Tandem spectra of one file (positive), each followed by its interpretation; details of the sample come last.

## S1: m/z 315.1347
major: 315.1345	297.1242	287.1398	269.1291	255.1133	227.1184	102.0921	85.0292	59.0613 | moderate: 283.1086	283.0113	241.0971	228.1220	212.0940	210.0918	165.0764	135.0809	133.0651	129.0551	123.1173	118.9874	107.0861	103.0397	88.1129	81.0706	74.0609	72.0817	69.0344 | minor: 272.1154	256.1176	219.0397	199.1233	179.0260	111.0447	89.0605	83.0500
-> Peaks explained: 287.1398 C16H19N2O3+, 255.1133 C15H15N2O2+, 227.1184 C14H15N2O+, 102.0921 C5H12NO+, 85.0292 C4H5O2+, 59.0613 C2H7N2+. Tentative composition C17H19N2O4+. (p = 0.89). Retention time: 109 s.

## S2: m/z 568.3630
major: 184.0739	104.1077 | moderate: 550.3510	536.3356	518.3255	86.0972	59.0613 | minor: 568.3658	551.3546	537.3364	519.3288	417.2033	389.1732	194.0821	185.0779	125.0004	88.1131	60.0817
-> Peaks explained: 550.3510 C27H53NO8P+, 518.3255 C26H49NO7P+, 104.1077 C5H14NO+, 86.0972 C5H12N+. Likely formula C27H54NO9P ([M+H]+, ion C27H55NO9P+). Likely class: Glycerophospholipids. (p = 0.99). Retention time: 110 s.
Ranked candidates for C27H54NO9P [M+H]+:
- COC(=O)CCCCCCCCCCCCCCCCC(=O)OCC(O)COP(=O)([O-])OCC[N+](C)(C)C (in silico): 14%
- something else: 86%

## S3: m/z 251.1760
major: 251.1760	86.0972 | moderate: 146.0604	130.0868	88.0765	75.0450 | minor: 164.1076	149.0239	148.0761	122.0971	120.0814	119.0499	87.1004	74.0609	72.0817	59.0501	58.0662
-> Fragment formulas: 130.0868 C6H12NO2+, 88.0765 C4H10NO+, 86.0972 C5H12N+. [M+H]+, C14H22N2O2, CC[N+]([O-])(CC)CC(=O)Nc1c(C)cccc1C, Lidocaine-N-Oxide [level 2]. Belongs to Carboxylic acids and derivatives. Retention time: 110 s.

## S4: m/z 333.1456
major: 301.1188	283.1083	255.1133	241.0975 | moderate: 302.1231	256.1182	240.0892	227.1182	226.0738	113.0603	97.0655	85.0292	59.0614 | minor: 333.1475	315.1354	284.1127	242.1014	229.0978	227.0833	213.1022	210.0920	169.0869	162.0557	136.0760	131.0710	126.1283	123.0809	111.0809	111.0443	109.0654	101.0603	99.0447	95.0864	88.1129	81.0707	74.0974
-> Likely formula C17H20N2O5 ([M+H]+, ion C17H21N2O5+). (p = 0.92). Retention time: 110 s.

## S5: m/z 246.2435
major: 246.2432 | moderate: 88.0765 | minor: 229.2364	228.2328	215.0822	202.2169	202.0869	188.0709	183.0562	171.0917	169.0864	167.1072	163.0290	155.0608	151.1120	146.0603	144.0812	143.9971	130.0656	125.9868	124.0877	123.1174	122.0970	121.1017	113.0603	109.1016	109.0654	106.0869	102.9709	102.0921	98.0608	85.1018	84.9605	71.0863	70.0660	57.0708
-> Composition C14H32NO2+; not identified further. (p = 0.92). Retention time: 114 s.

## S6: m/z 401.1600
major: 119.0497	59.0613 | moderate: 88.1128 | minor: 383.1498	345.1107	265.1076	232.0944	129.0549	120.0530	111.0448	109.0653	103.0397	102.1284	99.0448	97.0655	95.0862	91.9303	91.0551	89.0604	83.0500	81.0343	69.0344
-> Fragments: 265.1076 C14H17O5+, 119.0497 C8H7O+, 103.0397 C4H7O3+. Likely formula C22H24O7 ([M+H]+, ion C22H25O7+). Likely class: Benzene and substituted derivatives. (p = 0.91). Retention time: 114 s.
Ranked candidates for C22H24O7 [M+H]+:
- Cc1ccc(C(=O)OCC2OC(O)C(C)(O)C2OC(=O)c2ccc(C)cc2)cc1: 28%
- something else: 72%

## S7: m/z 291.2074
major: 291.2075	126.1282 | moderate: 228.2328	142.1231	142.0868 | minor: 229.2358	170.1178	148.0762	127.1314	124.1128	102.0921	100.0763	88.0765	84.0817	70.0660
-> Fragments: 170.1178 C9H16NO2+, 142.1231 C8H16NO+, 142.0868 C7H12NO2+, 126.1282 C8H16N+. Likely formula C17H26N2O2 ([M+H]+, ion C17H27N2O2+). (p = 0.94). Retention time: 118 s.

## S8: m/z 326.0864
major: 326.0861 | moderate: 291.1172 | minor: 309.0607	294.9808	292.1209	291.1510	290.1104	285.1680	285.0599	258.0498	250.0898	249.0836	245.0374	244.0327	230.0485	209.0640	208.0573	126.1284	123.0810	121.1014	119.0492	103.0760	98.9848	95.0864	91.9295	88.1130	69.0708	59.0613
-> Assigned ions: 290.1104 C18H13FN3+, 285.0599 C16H11ClFN2+, 244.0327 C14H8ClFN+. Tentative: Midazolam (C18H13ClFN3, [M+H]+), Cc1ncc2n1-c1ccc(Cl)cc1C(c1ccccc1F)=NC2, or a close isomer. Retention time: 120 s.

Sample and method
Organism or sample type: Homo sapiens
Instrument: Q-Exactive
Preparation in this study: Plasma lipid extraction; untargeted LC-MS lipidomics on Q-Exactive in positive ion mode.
Material: plasma
Method: positive mode LC-MS, Q-Exactive
Clinical group: early-stage lung cancer
Study: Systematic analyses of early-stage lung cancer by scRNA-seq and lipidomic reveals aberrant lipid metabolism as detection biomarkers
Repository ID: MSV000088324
